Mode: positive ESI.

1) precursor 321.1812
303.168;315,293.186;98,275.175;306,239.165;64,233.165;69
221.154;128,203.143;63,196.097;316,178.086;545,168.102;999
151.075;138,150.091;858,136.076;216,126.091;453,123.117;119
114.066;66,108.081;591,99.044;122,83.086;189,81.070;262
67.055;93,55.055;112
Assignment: Likely formula C17H24N2O4 ([M+H]+, ion C17H25N2O4+). Observed at 221 s.

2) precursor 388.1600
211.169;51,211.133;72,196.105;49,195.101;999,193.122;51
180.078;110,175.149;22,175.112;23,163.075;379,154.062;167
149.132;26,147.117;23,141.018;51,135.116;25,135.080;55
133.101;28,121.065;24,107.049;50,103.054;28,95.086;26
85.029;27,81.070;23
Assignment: Likely formula C17H22O9 ([M+NH4]+, ion C17H26NO9+). Likely class: Organooxygen compounds. Observed at 206 s.
Candidates for C17H22O9 [M+NH4]+, with the chance of each: C=CCc1cc(OC)c(OC2OC(C(=O)O)C(O)C(O)C2O)c(OC)c1 (in silico) (16%); C=CCc1cc(OC)c(OC)c(OC2OC(C(=O)O)C(O)C(O)C2O)c1 (in silico) (4%); not listed (80%)

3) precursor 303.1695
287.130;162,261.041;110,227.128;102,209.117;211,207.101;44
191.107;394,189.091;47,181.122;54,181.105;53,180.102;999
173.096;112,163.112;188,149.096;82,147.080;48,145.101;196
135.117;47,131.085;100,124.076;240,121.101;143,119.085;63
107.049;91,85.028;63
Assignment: The ion is C17H23N2O3+. This ion alone may not settle the call. Observed at 192 s.

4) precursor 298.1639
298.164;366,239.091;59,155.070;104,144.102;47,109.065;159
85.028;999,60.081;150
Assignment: The ion is C15H24NO5+. This ion alone may not settle the call. Observed at 167 s.

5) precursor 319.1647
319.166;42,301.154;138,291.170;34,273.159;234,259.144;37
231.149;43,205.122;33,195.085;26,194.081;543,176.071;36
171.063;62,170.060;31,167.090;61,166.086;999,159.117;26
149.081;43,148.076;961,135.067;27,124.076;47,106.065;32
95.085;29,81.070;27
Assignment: Likely formula C17H22N2O4 ([M+H]+, ion C17H23N2O4+). Observed at 212 s.

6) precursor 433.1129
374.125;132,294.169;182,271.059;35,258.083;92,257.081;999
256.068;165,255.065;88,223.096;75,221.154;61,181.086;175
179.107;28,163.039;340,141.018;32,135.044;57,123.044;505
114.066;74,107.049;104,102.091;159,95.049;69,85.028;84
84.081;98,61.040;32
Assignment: The ion is C21H21O10+. Observed at 168 s.

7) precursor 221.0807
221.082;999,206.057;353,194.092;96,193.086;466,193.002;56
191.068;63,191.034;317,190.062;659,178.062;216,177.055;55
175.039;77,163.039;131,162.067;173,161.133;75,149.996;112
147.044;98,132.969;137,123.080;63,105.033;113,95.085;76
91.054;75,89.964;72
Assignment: The ion is C12H13O4+. Likely class: Cinnamic acids and derivatives. Observed at 187 s.

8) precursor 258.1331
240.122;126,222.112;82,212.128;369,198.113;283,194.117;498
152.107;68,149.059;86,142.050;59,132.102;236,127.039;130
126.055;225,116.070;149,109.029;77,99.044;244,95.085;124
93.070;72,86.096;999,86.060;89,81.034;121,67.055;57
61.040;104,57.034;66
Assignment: Assigned ions: 194.117 C11H16NO2+, 86.096 C5H12N+. Likely formula C12H19NO5 ([M+H]+, ion C12H20NO5+). Likely class: Carboxylic acids and derivatives. Observed at 180 s.
Candidates for C12H19NO5 [M+H]+, with the chance of each: 2-[[(E)-hept-2-enoyl]amino]pentanedioic acid, CCCCC=CC(=O)NC(CCC(=O)O)C(=O)O (18%); CCC(C)C(NC(=O)CC=CCC(=O)O)C(=O)O (in silico) (3%); not listed (79%)

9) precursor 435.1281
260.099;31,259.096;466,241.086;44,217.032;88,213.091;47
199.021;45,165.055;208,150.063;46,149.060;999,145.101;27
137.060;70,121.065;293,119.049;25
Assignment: Likely formula C21H22O10 ([M+H]+, ion C21H23O10+). Observed at 218 s.
Candidates for C21H22O10 [M+H]+, with the chance of each: CC(C(=O)c1ccc(OC2OC(C(=O)O)C(O)C(O)C2O)cc1O)c1ccc(O)cc1 (23%); not listed (77%)

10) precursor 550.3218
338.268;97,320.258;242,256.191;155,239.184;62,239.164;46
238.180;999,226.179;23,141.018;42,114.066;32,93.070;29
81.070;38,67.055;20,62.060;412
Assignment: Fragment formulas: 338.268 C20H36NO3+, 320.258 C20H34NO2+, 256.191 C14H26NO3+, 239.164 C14H23O3+, 238.180 C14H24NO2+, 62.060 C2H8NO+. Likely formula C26H47NO11 ([M+H]+, ion C26H48NO11+). Observed at 225 s.

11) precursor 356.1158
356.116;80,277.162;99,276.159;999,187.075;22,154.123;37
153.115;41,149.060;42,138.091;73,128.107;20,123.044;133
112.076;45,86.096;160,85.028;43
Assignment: Fragments: 276.159 C16H22NO3+, 138.091 C8H12NO+, 123.044 C7H7O2+, 86.096 C5H12N+. Likely formula C16H21NO6S ([M+H]+, ion C16H22NO6S+). Likely class: Organic sulfuric acids and derivatives. Observed at 220 s.
Candidates for C16H21NO6S [M+H]+, with the chance of each: O=C(C=CCCc1ccc(OS(=O)(=O)O)c(O)c1)N1CCCCC1 (in silico) (9%); O=C(C=CCCc1ccc(O)c(OS(=O)(=O)O)c1)N1CCCCC1 (in silico) (6%); not listed (85%)

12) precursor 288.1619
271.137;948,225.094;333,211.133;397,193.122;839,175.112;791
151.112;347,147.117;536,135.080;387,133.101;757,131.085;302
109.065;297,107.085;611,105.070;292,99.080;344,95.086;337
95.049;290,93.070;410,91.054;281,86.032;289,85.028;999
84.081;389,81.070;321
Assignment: Level 4: C14H26NO3S+. Observed at 190 s.

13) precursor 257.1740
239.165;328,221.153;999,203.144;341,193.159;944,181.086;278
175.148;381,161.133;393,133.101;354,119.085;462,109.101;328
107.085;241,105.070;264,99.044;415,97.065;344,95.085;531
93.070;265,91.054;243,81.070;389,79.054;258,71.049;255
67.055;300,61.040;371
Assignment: Fragment formulas: 221.153 C14H21O2+, 193.159 C13H21O+, 161.133 C12H17+, 119.085 C9H11+, 99.044 C5H7O2+, 95.085 C7H11+. The ion is C14H25O4+. Observed at 223 s.

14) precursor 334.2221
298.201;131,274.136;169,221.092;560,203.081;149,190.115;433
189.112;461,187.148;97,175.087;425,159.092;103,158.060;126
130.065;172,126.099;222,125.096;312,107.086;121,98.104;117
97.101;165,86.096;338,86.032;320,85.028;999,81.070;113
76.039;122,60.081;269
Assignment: Main product ions: 189.112 C9H17O4+, 85.028 C4H5O2+. Fragments are those of a acylcarnitine. Mass fits CAR 9:0;O2, C16H31NO6, as [M+H]+. Observed at 166 s.

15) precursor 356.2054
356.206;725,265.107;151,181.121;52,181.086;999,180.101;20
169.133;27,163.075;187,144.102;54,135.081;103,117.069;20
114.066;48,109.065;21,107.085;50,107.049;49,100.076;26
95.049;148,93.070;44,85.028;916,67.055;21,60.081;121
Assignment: [M+H]+ of CAR 11:3;O2, C18H29NO6 (rule-based lipid annotation). Observed at 172 s.

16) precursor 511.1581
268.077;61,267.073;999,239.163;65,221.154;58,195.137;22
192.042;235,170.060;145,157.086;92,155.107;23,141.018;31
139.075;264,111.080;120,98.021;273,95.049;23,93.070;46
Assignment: The ion is C26H24N4NaO6+. Observed at 189 s.

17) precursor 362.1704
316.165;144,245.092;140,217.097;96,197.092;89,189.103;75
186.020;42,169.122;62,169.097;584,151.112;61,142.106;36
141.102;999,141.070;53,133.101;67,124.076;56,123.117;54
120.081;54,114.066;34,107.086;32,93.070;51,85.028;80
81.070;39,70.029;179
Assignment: Peaks explained: 316.165 C17H22N3O3+, 245.092 C13H13N2O3+, 217.097 C12H13N2O2+, 169.097 C8H13N2O2+, 141.102 C7H13N2O+, 70.029 C3H4NO+. Level 4: C18H23N3O5 | [M+H]+. Observed at 180 s.

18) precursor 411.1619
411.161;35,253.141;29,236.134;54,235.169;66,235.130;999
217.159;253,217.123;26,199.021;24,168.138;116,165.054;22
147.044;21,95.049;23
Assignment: Main product ions: 235.169 C15H23O2+, 235.130 C12H20NaO3+, 217.159 C15H21O+. Likely formula C18H28O9 ([M+Na]+, ion C18H28NaO9+). Observed at 225 s.

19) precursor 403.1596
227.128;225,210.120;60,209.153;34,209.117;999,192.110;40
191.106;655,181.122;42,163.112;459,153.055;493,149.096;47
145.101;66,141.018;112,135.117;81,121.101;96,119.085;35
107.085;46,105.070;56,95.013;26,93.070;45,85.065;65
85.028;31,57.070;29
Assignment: Likely formula C18H26O10 ([M+H]+, ion C18H27O10+). Observed at 167 s.

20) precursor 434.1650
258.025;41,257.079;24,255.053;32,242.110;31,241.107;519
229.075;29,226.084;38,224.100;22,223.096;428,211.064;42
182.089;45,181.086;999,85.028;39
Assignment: Likely formula C18H24O11 ([M+NH4]+, ion C18H28NO11+). Observed at 178 s.

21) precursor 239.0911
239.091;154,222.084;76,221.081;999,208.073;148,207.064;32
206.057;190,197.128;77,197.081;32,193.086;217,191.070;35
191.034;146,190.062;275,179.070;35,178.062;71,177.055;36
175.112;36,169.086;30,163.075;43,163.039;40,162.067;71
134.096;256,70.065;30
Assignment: Tentative: 3,4,5-Trimethoxycinnamic acid (C12H14O5, [M+H]+), COc1cc(C=CC(=O)O)cc(OC)c1OC, or a close isomer. (Cinnamic acids and derivatives). Observed at 187 s.

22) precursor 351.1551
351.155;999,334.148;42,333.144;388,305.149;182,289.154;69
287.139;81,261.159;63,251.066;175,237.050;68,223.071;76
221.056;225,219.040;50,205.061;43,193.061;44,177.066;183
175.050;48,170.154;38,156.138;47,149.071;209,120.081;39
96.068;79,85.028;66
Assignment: The ion is C17H23N2O6+. Observed at 182 s.

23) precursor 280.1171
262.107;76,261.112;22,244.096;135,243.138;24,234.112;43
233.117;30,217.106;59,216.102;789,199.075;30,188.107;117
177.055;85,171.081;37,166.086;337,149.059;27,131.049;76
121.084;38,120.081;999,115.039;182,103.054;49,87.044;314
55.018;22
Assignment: Likely formula C14H17NO5 ([M+H]+, ion C14H18NO5+). Likely class: Carboxylic acids and derivatives. Observed at 172 s.
Candidates for C14H17NO5 [M+H]+, with the chance of each: 5-[[(1S)-1-carboxy-2-phenylethyl]amino]-5-oxopentanoic acid, O=C(O)CCCC(=O)NC(Cc1ccccc1)C(=O)O (14%); CC(CC(=O)NC(Cc1ccccc1)C(=O)O)C(=O)O (in silico) (4%); CC(CC(=O)O)C(=O)NC(Cc1ccccc1)C(=O)O (in silico) (4%); not listed (78%)

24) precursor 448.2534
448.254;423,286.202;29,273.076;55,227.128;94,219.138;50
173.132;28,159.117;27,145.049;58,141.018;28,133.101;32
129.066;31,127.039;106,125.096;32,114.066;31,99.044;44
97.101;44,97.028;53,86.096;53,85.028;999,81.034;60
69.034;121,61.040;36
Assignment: The ion is C21H38NO9+. Likely class: Fatty Acyls. Observed at 182 s.

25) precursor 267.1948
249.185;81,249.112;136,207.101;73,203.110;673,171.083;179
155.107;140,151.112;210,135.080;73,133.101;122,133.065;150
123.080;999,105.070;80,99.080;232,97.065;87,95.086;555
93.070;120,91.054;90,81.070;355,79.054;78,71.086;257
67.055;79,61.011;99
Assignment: The ion is C16H27O3+. Observed at 212 s.

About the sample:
Organism or sample type: Homo sapiens
Mass spectrometer: Q Exactive
Method: C18 RP-UHPLC, positive mode, Q Exactive
Material: urine
Clinical group: no diabetes, overweight
Project: IIN - Seed Urine Data
